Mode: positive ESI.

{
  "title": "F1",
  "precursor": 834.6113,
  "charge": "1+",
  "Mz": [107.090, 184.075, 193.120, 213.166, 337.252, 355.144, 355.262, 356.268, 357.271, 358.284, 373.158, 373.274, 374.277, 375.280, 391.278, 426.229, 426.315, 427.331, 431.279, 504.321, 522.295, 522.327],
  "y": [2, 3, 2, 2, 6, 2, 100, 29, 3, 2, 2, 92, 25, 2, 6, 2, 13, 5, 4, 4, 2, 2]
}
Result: The ion is C48H84NO10+. Class: Steroids and steroid derivatives. Confidence 0.97. Observed at 300 s.
Peak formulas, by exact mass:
- 337.252 = C24H33O+
- 355.262 = C24H35O2+
- 356.268 = C24H36O2+•
- 373.274 = C24H37O3+
- 426.315 = C31H40N+

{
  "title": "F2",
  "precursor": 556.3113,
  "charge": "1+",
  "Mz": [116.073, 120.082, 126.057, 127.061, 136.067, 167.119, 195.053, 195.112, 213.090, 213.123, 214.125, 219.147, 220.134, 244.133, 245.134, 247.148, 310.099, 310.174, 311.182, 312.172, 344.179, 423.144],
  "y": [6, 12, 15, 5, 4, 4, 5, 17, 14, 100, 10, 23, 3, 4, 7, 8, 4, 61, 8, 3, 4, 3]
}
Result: Likely formula C29H41N5O6 ([M+H]+, ion C29H42N5O6+). Confidence 0.95. Observed at 177 s.
Peak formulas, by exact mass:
- 195.112 = C10H15N2O2+
- 213.090 = C14H13O2+
- 213.123 = C10H17N2O3+
- 219.147 = C13H19N2O+
- 247.148 = C19H19+
- 310.174 = C15H24N3O4+
Candidates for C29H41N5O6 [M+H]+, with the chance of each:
- CC(C)C(NC(=O)C(N)Cc1ccccc1)C(=O)N1CCCC1C(=O)N1CCCC1C(=O)N1CCCC1C(=O)O (in silico) 10%
- CC(C)C(N)C(=O)NC(Cc1ccccc1)C(=O)N1CCCC1C(=O)N1CCCC1C(=O)N1CCCC1C(=O)O (in silico) 4%
- something else 86%

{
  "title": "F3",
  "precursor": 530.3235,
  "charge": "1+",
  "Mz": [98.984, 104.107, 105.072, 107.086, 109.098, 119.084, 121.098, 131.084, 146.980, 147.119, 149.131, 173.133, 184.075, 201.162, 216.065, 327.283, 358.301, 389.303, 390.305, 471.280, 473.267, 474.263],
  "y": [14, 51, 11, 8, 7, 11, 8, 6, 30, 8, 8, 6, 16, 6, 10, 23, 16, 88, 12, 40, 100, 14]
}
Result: The ion is C27H49NO7P+. Class: Glycerophospholipids. Confidence 1.00. Observed at 370 s.
Peak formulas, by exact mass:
- 98.984 = H4O4P+
- 104.107 = C5H14NO+
- 107.086 = C8H11+
- 131.084 = C10H11+
- 149.131 = C11H17+
- 173.133 = C13H17+
- 184.075 = C12H10NO+
- 201.162 = C15H21+
- 216.065 = C12H10NO3+
- 389.303 = C25H41O3+
- 473.267 = C24H42O7P+

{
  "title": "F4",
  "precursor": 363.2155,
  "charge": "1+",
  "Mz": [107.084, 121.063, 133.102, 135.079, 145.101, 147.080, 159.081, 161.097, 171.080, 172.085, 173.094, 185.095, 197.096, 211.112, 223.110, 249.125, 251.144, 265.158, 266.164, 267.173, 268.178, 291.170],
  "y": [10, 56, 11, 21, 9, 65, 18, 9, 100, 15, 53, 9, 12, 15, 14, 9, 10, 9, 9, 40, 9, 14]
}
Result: Neutral formula C21H30O5 ([M+H]+); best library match 20beta-Dihydroprednisolone, SMILES CC12C=CC(=O)C=C1CCC1C2C(O)CC2(C)C1CCC2(O)C(O)CO. Observed at 223 s.
Peak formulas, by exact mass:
- 121.063 = C8H9O+
- 145.101 = C11H13+
- 147.080 = C10H11O+
- 159.081 = C11H11O+
- 171.080 = C12H11O+
- 185.095 = C13H13O+
- 197.096 = C14H13O+
- 249.125 = C18H17O+
- 265.158 = C19H21O+
- 267.173 = C19H23O+

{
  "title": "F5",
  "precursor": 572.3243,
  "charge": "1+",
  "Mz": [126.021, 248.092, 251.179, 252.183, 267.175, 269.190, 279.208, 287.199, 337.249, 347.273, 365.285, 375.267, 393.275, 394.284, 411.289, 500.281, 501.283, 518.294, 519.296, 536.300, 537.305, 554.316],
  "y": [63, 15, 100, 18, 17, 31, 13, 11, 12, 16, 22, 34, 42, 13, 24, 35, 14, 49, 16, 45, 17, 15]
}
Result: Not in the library, but it fragments like a known compound (CC(CCC(O)C(C)C(=O)NCCS(=O)(=O)O)C1CCC2C3C(O)CC4CC(O)CCC4(C)C3CC(O)C12C) offset by -2.0157 = -H2. 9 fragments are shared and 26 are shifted. Ion C29H50NO8S+, neutral C29H49NO8S. The formula is firmer than the structure. Observed at 256 s.
Peak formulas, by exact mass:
- 126.021 = C2H8NO3S+
- 248.092 = C13H14NO4+
- 251.179 = C19H23+
- 267.175 = C16H27OS+
- 279.208 = C21H27+
- 347.273 = C26H35+
- 375.267 = C27H35O+
- 394.284 = C27H38O2+•
- 500.281 = C29H42NO4S+
- 518.294 = C29H44NO5S+
- 536.300 = C29H46NO6S+

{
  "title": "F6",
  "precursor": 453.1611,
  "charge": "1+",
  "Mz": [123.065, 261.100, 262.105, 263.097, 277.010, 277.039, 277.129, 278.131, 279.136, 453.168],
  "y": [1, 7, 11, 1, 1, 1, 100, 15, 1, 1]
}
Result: Likely formula C19H24N4O9 ([M+H]+, ion C19H25N4O9+). Class: Organooxygen compounds. Confidence 0.91. Observed at 57 s.
Peak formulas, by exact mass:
- 261.100 = C17H13N2O+
- 277.129 = C13H17N4O3+

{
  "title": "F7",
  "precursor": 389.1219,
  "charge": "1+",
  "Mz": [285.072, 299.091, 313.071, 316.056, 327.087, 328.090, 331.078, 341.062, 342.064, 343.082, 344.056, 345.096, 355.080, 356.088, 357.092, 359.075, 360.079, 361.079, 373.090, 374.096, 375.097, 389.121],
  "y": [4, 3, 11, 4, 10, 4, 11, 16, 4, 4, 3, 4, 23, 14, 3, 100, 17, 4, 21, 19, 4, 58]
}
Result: Artemetin, COc1ccc(-c2oc3cc(OC)c(OC)c(O)c3c(=O)c2OC)cc1OC or a close isomer (C20H20O8, [M+H]+). Confidence 0.97. Observed at 269 s.
Peak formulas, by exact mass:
- 313.071 = C17H13O6+
- 343.082 = C18H15O7+
- 345.096 = C18H17O7+
- 355.080 = C19H15O7+
- 356.088 = C19H16O7+•
- 359.075 = C18H15O8+
- 373.090 = C19H17O8+
- 374.096 = C19H18O8+•
- 389.121 = C20H21O8+ (precursor)
Candidates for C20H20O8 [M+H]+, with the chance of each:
- Artemetin, COc1ccc(-c2oc3cc(OC)c(OC)c(O)c3c(=O)c2OC)cc1OC 12%
- something else 88%

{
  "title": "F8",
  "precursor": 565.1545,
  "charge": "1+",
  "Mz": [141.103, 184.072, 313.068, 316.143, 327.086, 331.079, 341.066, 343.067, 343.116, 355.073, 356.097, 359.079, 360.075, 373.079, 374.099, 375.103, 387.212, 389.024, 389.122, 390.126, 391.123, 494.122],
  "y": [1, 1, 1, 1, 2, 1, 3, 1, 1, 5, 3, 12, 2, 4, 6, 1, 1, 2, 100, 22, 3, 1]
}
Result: Likely formula C26H28O14 ([M+H]+, ion C26H29O14+). Confidence 0.94. Observed at 223 s.
Peak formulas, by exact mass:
- 359.079 = C11H19O13+
- 389.122 = C20H21O8+

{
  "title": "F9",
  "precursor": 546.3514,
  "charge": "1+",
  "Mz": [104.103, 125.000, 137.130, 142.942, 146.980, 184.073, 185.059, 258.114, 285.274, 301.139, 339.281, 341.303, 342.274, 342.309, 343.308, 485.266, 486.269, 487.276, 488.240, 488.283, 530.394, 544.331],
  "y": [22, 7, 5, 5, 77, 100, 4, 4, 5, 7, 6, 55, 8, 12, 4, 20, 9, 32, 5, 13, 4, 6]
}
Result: The ion is C26H54NNaO7P+. Class: Glycerophospholipids. Confidence 1.00. Observed at 382 s.
Peak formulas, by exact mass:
- 185.059 = C12H9O2+
- 301.139 = C11H26O7P+
- 341.303 = C21H41O3+
- 487.276 = C23H45NaO7P+

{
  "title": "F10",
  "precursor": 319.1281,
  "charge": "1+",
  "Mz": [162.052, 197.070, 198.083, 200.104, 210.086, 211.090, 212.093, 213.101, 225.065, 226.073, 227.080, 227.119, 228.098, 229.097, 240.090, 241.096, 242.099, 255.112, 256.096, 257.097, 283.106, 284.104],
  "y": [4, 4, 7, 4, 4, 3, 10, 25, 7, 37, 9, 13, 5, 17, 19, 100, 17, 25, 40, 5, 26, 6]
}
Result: Likely formula C16H18N2O5 ([M+H]+, ion C16H19N2O5+). Confidence 0.94. Observed at 199 s.
Peak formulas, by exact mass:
- 212.093 = C13H12N2O+•
- 213.101 = C13H13N2O+
- 225.065 = C13H9N2O2+
- 226.073 = C13H10N2O2+•
- 227.080 = C13H11N2O2+
- 229.097 = C13H13N2O2+
- 241.096 = C14H13N2O2+
- 255.112 = C15H15N2O2+
- 256.096 = C15H14NO3+
- 283.106 = C16H15N2O3+
Candidates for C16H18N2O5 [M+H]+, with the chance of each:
- C=CC1=C(C)C(O)(C=C2NC(=O)C(CCC(=O)O)=C2C)NC1=O 10%
- C=CC1=C(C)C(=O)NC1(O)C=C1NC(=O)C(CCC(=O)O)=C1C 8%
- C=CC1=C(C)C(=O)NC1=CC1(O)NC(=O)C(CCC(=O)O)=C1C 5%
- something else 77%

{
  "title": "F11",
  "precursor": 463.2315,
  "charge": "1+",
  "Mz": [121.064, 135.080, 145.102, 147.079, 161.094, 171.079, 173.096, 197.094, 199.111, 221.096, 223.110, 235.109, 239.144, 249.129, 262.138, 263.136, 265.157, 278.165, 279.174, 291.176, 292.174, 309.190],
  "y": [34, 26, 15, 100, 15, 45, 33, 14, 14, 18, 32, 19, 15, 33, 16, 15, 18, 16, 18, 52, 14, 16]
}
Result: The ion is C25H35O8+. Class: Steroids and steroid derivatives. Confidence 0.91. Observed at 242 s.
Peak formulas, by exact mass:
- 121.064 = C8H9O+
- 135.080 = C9H11O+
- 147.079 = C10H11O+
- 171.079 = C12H11O+
- 173.096 = C12H13O+
- 199.111 = C14H15O+
- 221.096 = C16H13O+
- 223.110 = C16H15O+
- 239.144 = C17H19O+
- 265.157 = C19H21O+
- 278.165 = C20H22O+•
- 279.174 = C20H23O+
- 309.190 = C14H29O7+

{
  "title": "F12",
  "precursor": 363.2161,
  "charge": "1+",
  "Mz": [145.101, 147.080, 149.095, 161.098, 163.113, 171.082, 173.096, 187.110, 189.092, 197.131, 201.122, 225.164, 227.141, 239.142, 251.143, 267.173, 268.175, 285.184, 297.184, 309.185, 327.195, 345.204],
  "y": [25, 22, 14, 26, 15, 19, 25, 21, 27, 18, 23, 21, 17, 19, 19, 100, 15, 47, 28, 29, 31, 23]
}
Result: Likely formula C21H30O5 ([M+H]+, ion C21H31O5+). Class: Steroids and steroid derivatives. Confidence 0.92. Observed at 244 s.
Peak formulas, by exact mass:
- 145.101 = C11H13+
- 147.080 = C10H11O+
- 149.095 = C10H13O+
- 173.096 = C12H13O+
- 187.110 = C13H15O+
- 197.131 = C15H17+
- 225.164 = C17H21+
- 251.143 = C18H19O+
- 267.173 = C19H23O+
- 285.184 = C19H25O2+
- 297.184 = C20H25O2+
- 309.185 = C21H25O2+
- 327.195 = C21H27O3+
- 345.204 = C21H29O4+
Candidates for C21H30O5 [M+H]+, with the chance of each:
- CC12CCC(=O)C=C1CCC1C2C(=O)CC2(C)C1CCC2(O)C(O)CO 27%
- CC(=O)C1(O)CCC2C3CC(O)C4=CC(=O)CCC4(C)C3C(O)CC21C 11%
- CC12CC(=O)C3C(CCC4=CC(=O)CC(O)C43C)C1CCC2C(O)CO 7%
- CC12CCC(=O)C=C1C(O)CC1C2C(=O)CC2(C)C(C(O)CO)CCC12 7%
- CC12CCC(=O)C=C1CCC1C2C(=O)CC2(C)C(C(O)CO)CCC12O 6%
- something else 42%

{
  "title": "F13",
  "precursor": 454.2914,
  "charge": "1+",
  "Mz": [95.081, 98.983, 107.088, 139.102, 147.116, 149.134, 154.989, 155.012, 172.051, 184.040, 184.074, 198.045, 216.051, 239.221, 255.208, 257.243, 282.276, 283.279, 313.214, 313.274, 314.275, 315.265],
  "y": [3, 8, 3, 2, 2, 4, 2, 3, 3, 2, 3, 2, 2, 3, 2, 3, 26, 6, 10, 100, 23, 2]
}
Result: Fragments are those of a lysophosphatidylethanolamine. Mass fits LPE 16:0, C21H44NO7P, as [M+H]+. Observed at 354 s.
Peak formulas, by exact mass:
- 98.983 = H4O4P+
- 313.214 = C14H34O5P+
- 313.274 = C19H37O3+

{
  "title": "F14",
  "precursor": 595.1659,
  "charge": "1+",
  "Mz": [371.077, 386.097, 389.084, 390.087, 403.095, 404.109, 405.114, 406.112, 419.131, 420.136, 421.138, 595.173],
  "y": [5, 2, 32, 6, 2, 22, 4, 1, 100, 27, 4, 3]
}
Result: The ion is C27H31O15+. Class: Flavonoids. Confidence 0.99. Observed at 234 s.
Peak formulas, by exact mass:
- 371.077 = C19H15O8+
- 389.084 = C19H17O9+
- 404.109 = C20H20O9+•
- 419.131 = C21H23O9+

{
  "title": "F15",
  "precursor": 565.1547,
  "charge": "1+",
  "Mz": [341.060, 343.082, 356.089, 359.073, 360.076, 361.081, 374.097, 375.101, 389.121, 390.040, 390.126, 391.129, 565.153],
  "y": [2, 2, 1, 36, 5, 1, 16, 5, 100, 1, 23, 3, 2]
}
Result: Likely formula C26H28O14 ([M+H]+, ion C26H29O14+). Confidence 0.96. Observed at 228 s.
Peak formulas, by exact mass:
- 359.073 = C18H15O8+
- 374.097 = C19H18O8+•
- 389.121 = C20H21O8+
- 565.153 = C26H29O14+ (precursor)

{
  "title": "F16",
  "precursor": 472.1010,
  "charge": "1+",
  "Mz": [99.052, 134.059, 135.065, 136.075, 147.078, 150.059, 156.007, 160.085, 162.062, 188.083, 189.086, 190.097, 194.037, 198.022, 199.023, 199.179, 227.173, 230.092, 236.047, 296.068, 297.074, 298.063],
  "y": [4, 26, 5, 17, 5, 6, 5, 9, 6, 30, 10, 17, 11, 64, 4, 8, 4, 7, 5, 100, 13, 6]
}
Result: Likely formula C18H21N3O10S ([M+H]+, ion C18H22N3O10S+). Confidence 0.90. Observed at 185 s.
Peak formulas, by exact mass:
- 134.059 = C8H8NO+
- 136.075 = C8H10NO+
- 150.059 = C5H12NO2S+
- 188.083 = C12H12O2+•
- 190.097 = C10H12N3O+
- 194.037 = C8H8N3OS+
- 198.022 = C8H8NO3S+
- 230.092 = C12H12N3O2+
- 296.068 = C12H14N3O4S+
- 298.063 = C15H12N3O2S+
Candidates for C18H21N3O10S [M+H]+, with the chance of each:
- CC(=O)Nc1ccc(S(=O)(=O)N(c2cc(C)on2)C2OC(C(=O)O)C(O)C(O)C2O)cc1 (in silico) 18%
- CC(=O)Nc1ccc(S(=O)(=O)Nc2cc(CC3OC(C(=O)O)C(O)C(O)C3O)on2)cc1 (in silico) 3%
- something else 79%

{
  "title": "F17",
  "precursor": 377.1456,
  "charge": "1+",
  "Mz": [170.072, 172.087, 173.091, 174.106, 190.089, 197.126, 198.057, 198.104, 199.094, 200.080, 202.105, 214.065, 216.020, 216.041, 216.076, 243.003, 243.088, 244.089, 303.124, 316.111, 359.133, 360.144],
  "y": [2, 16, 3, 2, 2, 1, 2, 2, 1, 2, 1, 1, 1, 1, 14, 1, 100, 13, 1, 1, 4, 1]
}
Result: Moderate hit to Riboflavin, Cc1cc2nc3c(=O)[nH]c(=O)nc-3n(CC(O)C(O)C(O)CO)c2cc1C; C17H20N4O6 as [M+H]+. The formula is firmer than the structure. Observed at 166 s.
Peak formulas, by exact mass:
- 172.087 = C10H10N3+
- 200.080 = C11H10N3O+
- 216.076 = C11H10N3O2+
- 359.133 = C17H19N4O5+

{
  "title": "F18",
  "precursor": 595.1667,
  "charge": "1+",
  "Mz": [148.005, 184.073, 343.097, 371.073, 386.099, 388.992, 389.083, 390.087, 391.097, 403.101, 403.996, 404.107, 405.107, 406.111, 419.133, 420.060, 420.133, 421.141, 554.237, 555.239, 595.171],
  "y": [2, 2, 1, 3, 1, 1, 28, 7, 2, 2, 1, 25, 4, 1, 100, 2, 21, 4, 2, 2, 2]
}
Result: The ion is C27H31O15+. Class: Flavonoids. Confidence 0.99. Observed at 236 s.
Peak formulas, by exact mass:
- 389.083 = C19H17O9+
- 404.107 = C20H20O9+•
- 419.133 = C21H23O9+

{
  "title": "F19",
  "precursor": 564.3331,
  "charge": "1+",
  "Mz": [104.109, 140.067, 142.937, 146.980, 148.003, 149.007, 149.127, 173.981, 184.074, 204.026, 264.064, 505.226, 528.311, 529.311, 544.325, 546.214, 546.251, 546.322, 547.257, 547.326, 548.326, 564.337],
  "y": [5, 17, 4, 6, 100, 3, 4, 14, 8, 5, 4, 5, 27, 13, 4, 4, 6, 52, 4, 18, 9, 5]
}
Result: Likely formula C29H51NO6S ([M+Na]+, ion C29H51NNaO6S+). Confidence 0.93. Observed at 340 s.
Peak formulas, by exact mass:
- 140.067 = C5H11NNaO2+
- 173.981 = C3H5NNaO4S+
- 184.074 = C12H10NO+
- 204.026 = C8H7NNaO4+
- 546.322 = C29H49NNaO5S+
- 564.337 = C29H51NNaO6S+ (precursor)

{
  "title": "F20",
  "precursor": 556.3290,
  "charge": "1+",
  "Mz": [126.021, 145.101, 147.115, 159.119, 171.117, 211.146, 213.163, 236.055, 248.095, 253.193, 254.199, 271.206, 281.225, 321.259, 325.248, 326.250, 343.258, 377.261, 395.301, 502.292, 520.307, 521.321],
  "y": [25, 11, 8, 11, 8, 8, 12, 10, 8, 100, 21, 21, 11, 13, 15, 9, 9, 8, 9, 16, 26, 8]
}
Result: The ion is C29H50NO7S+. Class: Steroids and steroid derivatives. Confidence 1.00. Observed at 269 s.
Peak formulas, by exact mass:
- 126.021 = C2H8NO3S+
- 145.101 = C11H13+
- 159.119 = C9H19S+
- 211.146 = C16H19+
- 213.163 = C16H21+
- 236.055 = C11H10NO5+
- 248.095 = C10H18NO4S+
- 253.193 = C19H25+
- 271.206 = C19H27O+
- 281.225 = C21H29+
- 321.259 = C21H37S+
- 326.250 = C19H36NOS+
- 502.292 = C26H46O7S+•
- 520.307 = C29H46NO5S+

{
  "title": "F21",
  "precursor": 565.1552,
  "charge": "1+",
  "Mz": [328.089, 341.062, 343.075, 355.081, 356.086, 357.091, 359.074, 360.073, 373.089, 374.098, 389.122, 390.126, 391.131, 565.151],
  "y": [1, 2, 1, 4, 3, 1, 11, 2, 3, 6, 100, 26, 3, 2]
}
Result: Likely formula C26H28O14 ([M+H]+, ion C26H29O14+). Class: Flavonoids. Confidence 0.96. Observed at 221 s.
Peak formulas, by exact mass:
- 359.074 = C18H15O8+
- 389.122 = C20H21O8+
- 565.151 = C26H29O14+ (precursor)

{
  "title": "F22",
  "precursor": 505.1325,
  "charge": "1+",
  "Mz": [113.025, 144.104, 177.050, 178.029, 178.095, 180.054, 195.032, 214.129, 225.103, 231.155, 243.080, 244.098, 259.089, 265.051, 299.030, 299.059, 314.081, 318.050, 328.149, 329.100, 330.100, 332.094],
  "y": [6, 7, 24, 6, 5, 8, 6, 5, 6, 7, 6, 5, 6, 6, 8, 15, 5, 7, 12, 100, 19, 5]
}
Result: The ion is C24H25O12+. Confidence 0.91. Observed at 204 s.
Peak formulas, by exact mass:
- 243.080 = C18H11O+
- 299.059 = C9H15O11+
- 329.100 = C18H17O6+

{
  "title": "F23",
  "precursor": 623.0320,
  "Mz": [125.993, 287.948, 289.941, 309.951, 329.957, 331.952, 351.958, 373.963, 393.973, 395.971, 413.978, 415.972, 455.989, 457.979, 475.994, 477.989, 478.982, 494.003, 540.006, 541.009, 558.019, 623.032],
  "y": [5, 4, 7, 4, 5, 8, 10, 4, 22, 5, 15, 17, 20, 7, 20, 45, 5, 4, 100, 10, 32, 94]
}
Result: Unassigned. Observed at 301 s.

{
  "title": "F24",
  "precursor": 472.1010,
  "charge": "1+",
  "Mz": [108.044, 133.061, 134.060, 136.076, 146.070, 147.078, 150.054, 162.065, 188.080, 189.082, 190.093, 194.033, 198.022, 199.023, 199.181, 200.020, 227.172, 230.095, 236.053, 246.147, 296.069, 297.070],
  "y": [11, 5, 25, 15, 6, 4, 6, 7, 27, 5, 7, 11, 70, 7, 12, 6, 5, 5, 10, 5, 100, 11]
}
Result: Likely formula C18H21N3O10S ([M+H]+, ion C18H22N3O10S+). Confidence 0.90. Observed at 183 s.
Peak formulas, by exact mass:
- 108.044 = C6H6NO+
- 133.061 = C4H9N2O3+
- 134.060 = C8H8NO+
- 136.076 = C8H10NO+
- 146.070 = C8H8N3+
- 150.054 = C8H8NO2+
- 162.065 = C8H8N3O+
- 188.080 = C10H10N3O+
- 198.022 = C8H8NO3S+
- 236.053 = C15H10NS+
- 246.147 = C15H20NO2+
- 296.069 = C12H14N3O4S+
Candidates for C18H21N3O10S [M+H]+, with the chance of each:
- CC(=O)Nc1ccc(S(=O)(=O)N(c2cc(C)on2)C2OC(C(=O)O)C(O)C(O)C2O)cc1 (in silico) 18%
- CC(=O)Nc1ccc(S(=O)(=O)Nc2cc(CC3OC(C(=O)O)C(O)C(O)C3O)on2)cc1 (in silico) 3%
- something else 79%

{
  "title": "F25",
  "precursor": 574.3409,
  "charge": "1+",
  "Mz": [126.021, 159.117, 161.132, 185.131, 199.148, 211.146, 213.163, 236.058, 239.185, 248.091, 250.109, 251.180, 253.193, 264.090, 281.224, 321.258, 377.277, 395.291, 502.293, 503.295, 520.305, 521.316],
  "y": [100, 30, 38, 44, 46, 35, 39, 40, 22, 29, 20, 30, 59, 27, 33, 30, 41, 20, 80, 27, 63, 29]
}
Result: [M+H]+ of C29H51NO8S; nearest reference CC(CCC(O)C(C)C(=O)NCCS(=O)(=O)O)C1CCC2C3C(O)CC4CC(O)CCC4(C)C3CC(O)C12C, or a close isomer. Observed at 250 s.
Peak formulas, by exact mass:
- 126.021 = C2H8NO3S+
- 159.117 = C12H15+
- 161.132 = C12H17+
- 185.131 = C14H17+
- 199.148 = C15H19+
- 211.146 = C16H19+
- 213.163 = C16H21+
- 236.058 = C8H14NO5S+
- 248.091 = C13H14NO4+
- 250.109 = C10H20NO4S+
- 253.193 = C19H25+
- 264.090 = C10H18NO5S+
- 281.224 = C21H29+
- 321.258 = C21H37S+
- 395.291 = C27H39O2+
- 502.293 = C26H46O7S+•

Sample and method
Source given for the study: animalia
MS platform: maXis
Preparation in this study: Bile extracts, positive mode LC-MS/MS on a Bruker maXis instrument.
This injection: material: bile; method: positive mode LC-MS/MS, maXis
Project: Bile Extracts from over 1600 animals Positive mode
Keywords: Bile Acids, Animals, Bile Salts
